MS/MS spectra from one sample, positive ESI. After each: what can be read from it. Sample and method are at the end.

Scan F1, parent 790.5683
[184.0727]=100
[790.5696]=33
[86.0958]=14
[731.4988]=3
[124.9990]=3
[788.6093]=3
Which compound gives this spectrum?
Lipid PC O-38:7 (C46H80NO7P, [M+H]+); chains and positions are not fixed. Estimated probability 0.92. Retention time: 15.8 min.
Peak formulas, by exact mass: m/z 86.0958 C5H12N+; m/z 790.5696 C46H81NO7P+ (precursor)

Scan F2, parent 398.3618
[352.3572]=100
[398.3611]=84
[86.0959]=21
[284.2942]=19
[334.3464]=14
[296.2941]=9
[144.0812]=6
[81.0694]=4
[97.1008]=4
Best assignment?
C24H48NO3+; most likely C24H47NO3 as [M+H]+. No structure assigned. Estimated probability 0.96. Retention time: 15.9 min.
Peak formulas, by exact mass: m/z 81.0694 C6H9+; m/z 86.0959 C5H12N+; m/z 97.1008 C7H13+; m/z 284.2942 C18H38NO+; m/z 296.2941 C19H38NO+; m/z 334.3464 C23H44N+ (CH2O2 + H2O lost); m/z 352.3572 C23H46NO+ (CH2O2 lost); m/z 398.3611 C24H48NO3+ (precursor)

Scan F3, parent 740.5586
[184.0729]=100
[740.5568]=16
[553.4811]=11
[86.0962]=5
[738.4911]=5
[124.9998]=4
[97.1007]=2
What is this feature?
Level 3: PC O-34:4 | C42H78NO7P | [M+H]+. Retention time: 17.1 min.
Peak formulas, by exact mass: m/z 86.0962 C5H12N+; m/z 740.5568 C42H79NO7P+ (precursor)

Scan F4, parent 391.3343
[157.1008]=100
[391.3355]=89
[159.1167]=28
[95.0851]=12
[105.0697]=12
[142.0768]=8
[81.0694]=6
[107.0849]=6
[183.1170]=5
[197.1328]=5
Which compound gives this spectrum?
Best ion formula, uncertain: C29H43+. This ion alone may not settle the call. Estimated probability 0.71. Retention time: 17.8 min.
Peak formulas, by exact mass: m/z 81.0694 C6H9+; m/z 95.0851 C7H11+; m/z 105.0697 C8H9+; m/z 107.0849 C8H11+; m/z 157.1008 C12H13+; m/z 159.1167 C12H15+; m/z 183.1170 C14H15+; m/z 197.1328 C15H17+; m/z 391.3355 C29H43+ (precursor)

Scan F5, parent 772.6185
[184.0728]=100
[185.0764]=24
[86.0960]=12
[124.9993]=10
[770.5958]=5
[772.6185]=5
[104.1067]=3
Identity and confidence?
Lipid: PC O-36:2 (C44H86NO7P, [M+H]+). Retention time: 18.1 min.
Peak formulas, by exact mass: m/z 86.0960 C5H12N+; m/z 124.9993 C2H6O4P+; m/z 772.6185 C44H87NO7P+ (precursor)

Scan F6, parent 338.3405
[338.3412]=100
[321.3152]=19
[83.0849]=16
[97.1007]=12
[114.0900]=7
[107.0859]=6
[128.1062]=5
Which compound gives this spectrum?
C22H44NO+; most likely C22H43NO as [M+H]+. No structure assigned. Estimated probability 0.91. Retention time: 20.0 min.
Peak formulas, by exact mass: m/z 83.0849 C6H11+; m/z 97.1007 C7H13+; m/z 107.0859 C8H11+; m/z 114.0900 C6H12NO+; m/z 128.1062 C7H14NO+; m/z 321.3152 C22H41O+ (NH3 lost); m/z 338.3412 C22H44NO+ (precursor)

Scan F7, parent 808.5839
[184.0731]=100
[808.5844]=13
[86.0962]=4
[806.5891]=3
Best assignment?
C46H83NO8P+; most likely C46H82NO8P as [M+H]+. No structure assigned. Class: Glycerophospholipids. Estimated probability 0.92. Retention time: 20.7 min.
Peak formulas, by exact mass: m/z 86.0962 C5H12N+; m/z 808.5844 C46H83NO8P+ (precursor)

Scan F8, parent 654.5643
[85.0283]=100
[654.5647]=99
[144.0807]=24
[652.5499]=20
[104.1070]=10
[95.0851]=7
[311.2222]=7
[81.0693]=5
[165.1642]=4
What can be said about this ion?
Precursor ion composition C39H76NO6+; no structure assigned. Retention time: 21.7 min.
Peak formulas, by exact mass: m/z 81.0693 C6H9+; m/z 85.0283 C4H5O2+; m/z 95.0851 C7H11+; m/z 165.1642 C12H21+; m/z 311.2222 C18H31O4+; m/z 654.5647 C39H76NO6+ (precursor)

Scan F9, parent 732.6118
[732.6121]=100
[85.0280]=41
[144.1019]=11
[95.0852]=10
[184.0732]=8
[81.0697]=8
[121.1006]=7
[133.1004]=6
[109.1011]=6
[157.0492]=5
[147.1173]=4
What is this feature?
Formula only (level 4): ion C45H82NO6+; adduct uncertain. Retention time: 23.5 min.
Peak formulas, by exact mass: m/z 81.0697 C6H9+; m/z 85.0280 C4H5O2+; m/z 95.0852 C7H11+; m/z 109.1011 C8H13+; m/z 121.1006 C9H13+; m/z 133.1004 C10H13+; m/z 147.1173 C11H15+; m/z 157.0492 C7H9O4+; m/z 732.6121 C45H82NO6+ (precursor)

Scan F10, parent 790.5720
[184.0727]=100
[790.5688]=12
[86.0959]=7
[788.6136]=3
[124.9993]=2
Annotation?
Lipid PC O-38:7 (C46H80NO7P, [M+H]+); chains and positions are not fixed. Estimated probability 0.92. Retention time: 24.0 min.
Peak formulas, by exact mass: m/z 86.0959 C5H12N+; m/z 790.5688 C46H81NO7P+ (precursor)

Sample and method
Organism: Orbicella faveolata
Instrument: impact II
Preparation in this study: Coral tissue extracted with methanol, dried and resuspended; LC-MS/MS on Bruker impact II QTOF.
Sample: health: healthy (SCTLD absent); time: Fall; setting: Looe; material: coral tissue extract
Data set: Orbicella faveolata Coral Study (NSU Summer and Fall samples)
